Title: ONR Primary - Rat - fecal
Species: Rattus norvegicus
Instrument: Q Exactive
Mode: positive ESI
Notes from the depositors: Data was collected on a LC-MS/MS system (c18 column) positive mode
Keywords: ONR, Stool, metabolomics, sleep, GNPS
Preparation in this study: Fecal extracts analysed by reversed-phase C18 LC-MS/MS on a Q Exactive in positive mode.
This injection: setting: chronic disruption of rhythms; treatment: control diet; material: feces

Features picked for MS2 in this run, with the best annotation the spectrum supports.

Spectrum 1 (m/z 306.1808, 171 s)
s >30% at m/z 289.1544 [C16H21N2O3+ (NH3 lost)]	306.1811 [C16H24N3O3+ precursor].
m 5-30% at m/z 124.0759 [C7H10NO+]	138.0912 [C8H12NO+]	149.0710 [C8H9N2O+]	164.0706 [C9H10NO2+]	167.0819 [C8H11N2O2+]	169.0977 [C8H13N2O2+]	181.0969 [C9H13N2O2+]	260.1147 [C14H16N2O3+•]	287.1375.
w <5% at m/z 59.9831	73.9898	77.0830	189.1078	232.1190.
What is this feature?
Tentative composition C16H24N3O3+. (p = 0.86)

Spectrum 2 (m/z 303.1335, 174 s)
s >30% at m/z 180.1020 [C10H14NO2+]	257.1287 [C15H17N2O2+ (CH2O2 lost)].
m 5-30% at m/z 124.0758 [C7H10NO+]	229.1338 [C14H17N2O+ (C2H2O3 lost)]	303.1344 [C16H19N2O4+ precursor].
w <5% at m/z 290.7064.
Which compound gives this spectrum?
Ion C16H19N2O4+, likely [M+H]+ of C16H18N2O4; structure open. (p = 0.77)

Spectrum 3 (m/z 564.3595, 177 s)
s >30% at m/z 89.0599 [C4H9O2+]	133.0861 [C6H13O3+].
m 5-30% at m/z 87.0442 [C4H7O2+]	177.1121 [C8H17O4+].
w <5% at m/z 77.0588	180.1343	189.0995	200.7732	291.7783	511.9901.
Which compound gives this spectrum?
C24H50O13, seen as [M+NH4]+; assigned to dodecaethylene glycol, OCCOCCOCCOCCOCCOCCOCCOCCOCCOCCOCCOCCO. Likely class: Organooxygen compounds. (p = 0.95).
Ranked candidates for C24H50O13 [M+NH4]+: 95% dodecaethylene glycol, OCCOCCOCCOCCOCCOCCOCCOCCOCCOCCOCCOCCO | 5% something else

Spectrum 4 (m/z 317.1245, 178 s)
s >30% at m/z 299.1136 [C15H15N4O3+ (H2O lost)].
m 5-30% at m/z 95.0859 [C7H11+]	181.0243 [C7H5N2O4+]	214.0989	228.1140 [C13H14N3O+ (C2H3NO3 lost)]	285.0976 [C14H13N4O3+ (CH4O lost)]	300.1165.
w <5% at m/z 299.2013.
Annotation?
Ion formula C15H17N4O4+; adduct and structure open. (p = 0.99)

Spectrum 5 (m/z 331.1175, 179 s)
s >30% at m/z 149.0600 [C9H9O2+].
m 5-30% at m/z 123.0443 [C7H7O2+]	150.0636	165.0551 [C9H9O3+]	295.0972 [C18H15O4+ (2 H2O lost)]	313.1071 [C18H17O5+ (H2O lost)].
w <5% at m/z 81.0700	105.0701	107.0854	121.0650	133.1013	145.1016	147.1172	159.1178	161.0601	280.0725	313.2150	331.1157 [C18H19O6+ precursor].
What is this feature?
Ion C18H19O6+, likely [M+H]+ of C18H18O6; structure open. Likely class: Furanoid lignans. (p = 0.99).
Ranked candidates for C18H18O6 [M+H]+: 13% 3,4-bis[(3,4-dihydroxyphenyl)methyl]oxolan-2-one, O=C1OCC(Cc2ccc(O)c(O)c2)C1Cc1ccc(O)c(O)c1 | 6% O=C1OCC(Cc2cc(O)cc(O)c2)C1Cc1cc(O)cc(O)c1 (in silico) | 81% something else

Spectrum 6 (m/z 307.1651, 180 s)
s >30% at m/z 138.0916 [C8H12NO+]	164.0708 [C9H10NO2+].
m 5-30% at m/z 136.0760 [C8H10NO+]	152.0709 [C8H10NO2+]	170.0815 [C8H12NO3+]	182.0814 [C9H12NO3+].
w <5% at m/z 124.0761	126.0918	165.0739	289.1544	307.1653 [C16H23N2O4+ precursor].
What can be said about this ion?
Ion formula C16H23N2O4+; adduct and structure open. (p = 0.99)

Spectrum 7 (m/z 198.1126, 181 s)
s >30% at m/z 91.0544 [C7H7+]	124.0758 [C7H10NO+ (C3H6O2 lost)]	198.1126 [C10H16NO3+ precursor].
m 5-30% at m/z 74.0968 [C4H12N+]	110.0602 [C6H8NO+ (C4H8O2 lost)]	115.9642	138.0914 [C8H12NO+ (C2H4O2 lost)]	166.0867 [C9H12NO2+ (CH4O lost)]	181.1012.
w <5% at m/z 92.0581	95.0855	96.0811	100.0762	106.0655	113.9639	116.0024	125.0029	170.1174.
What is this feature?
Ion formula C10H16NO3+; adduct and structure open. (p = 1.00)

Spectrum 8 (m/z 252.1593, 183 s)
s >30% at m/z 206.1541 [C13H20NO+ (CH2O2 lost)]	234.1484 [C14H20NO2+ (H2O lost)]	252.1601 [C14H22NO3+ precursor].
m 5-30% at m/z 97.9809	137.0557	193.0863 [C11H13O3+ (C3H9N lost)].
w <5% at m/z 90.9141.
Identity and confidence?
Ion formula C14H22NO3+; adduct and structure open. (p = 0.99)

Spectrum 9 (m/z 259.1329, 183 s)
s >30% at m/z 186.1041 [C13H14O+•]	259.1331 [C16H19O3+ precursor].
m 5-30% at m/z 86.0966	187.1077	199.1119 [C14H15O+ (C2H4O2 lost)]	244.1097.
w <5% at m/z 146.1178	185.0965	200.1181	213.1271.
Annotation?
Ion formula C16H19O3+; adduct and structure open. (p = 0.99)

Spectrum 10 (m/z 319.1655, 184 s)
s >30% at m/z 124.0758 [C7H10NO+]	150.0915 [C9H12NO+]	195.0896 [C10H13NO3+•]	301.1548 [C17H21N2O3+ (H2O lost)]	319.1654 [C17H23N2O4+ precursor].
m 5-30% at m/z 178.0867 [C10H12NO2+]	196.0975 [C10H14NO3+].
w <5% at m/z 76.0870	121.9737	126.0222	138.8788	152.0697	182.8432	194.0816 [C10H12NO3+]	257.1639 [C16H21N2O+ (CH2O3 lost)]	259.1454 [C15H19N2O2+ (C2H4O2 lost)]	273.1603 [C16H21N2O2+ (CH2O2 lost)]	274.1428 [C16H20NO3+ (CH3NO lost)].
Which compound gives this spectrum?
Ion formula C17H23N2O4+; adduct and structure open. (p = 0.98)

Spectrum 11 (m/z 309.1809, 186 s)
s >30% at m/z 83.0857 [C6H11+]	126.0915 [C7H12NO+]	166.0865 [C9H12NO2+]	291.1704 [C16H23N2O3+ (H2O lost)].
m 5-30% at m/z 55.0548 [C4H7+]	139.0503 [C6H7N2O2+]	151.0756 [C9H11O2+]	309.1814 [C16H25N2O4+ precursor].
w <5% at m/z 71.0859	99.0804	127.0951	138.0914 [C8H12NO+]	164.0700	165.0748	184.0976	291.1371	291.1983	292.1739.
What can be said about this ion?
Best formula C16H24N2O4 as [M+H]+; not identified further.

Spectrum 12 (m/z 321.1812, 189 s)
s >30% at m/z 126.0915 [C7H12NO+]	196.0970 [C10H14NO3+]	321.1811 [C17H25N2O4+ precursor].
m 5-30% at m/z 83.0858 [C6H11+]	178.0864 [C10H12NO2+]	303.1694 [C17H23N2O3+ (H2O lost)].
w <5% at m/z 55.0546 [C4H7+]	108.0805	136.0755	150.0919	177.0770	179.0889	197.0994	197.8745	248.1282	261.1605	267.8668	276.1587.
Annotation?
Tentative composition C17H25N2O4+. (p = 0.81)
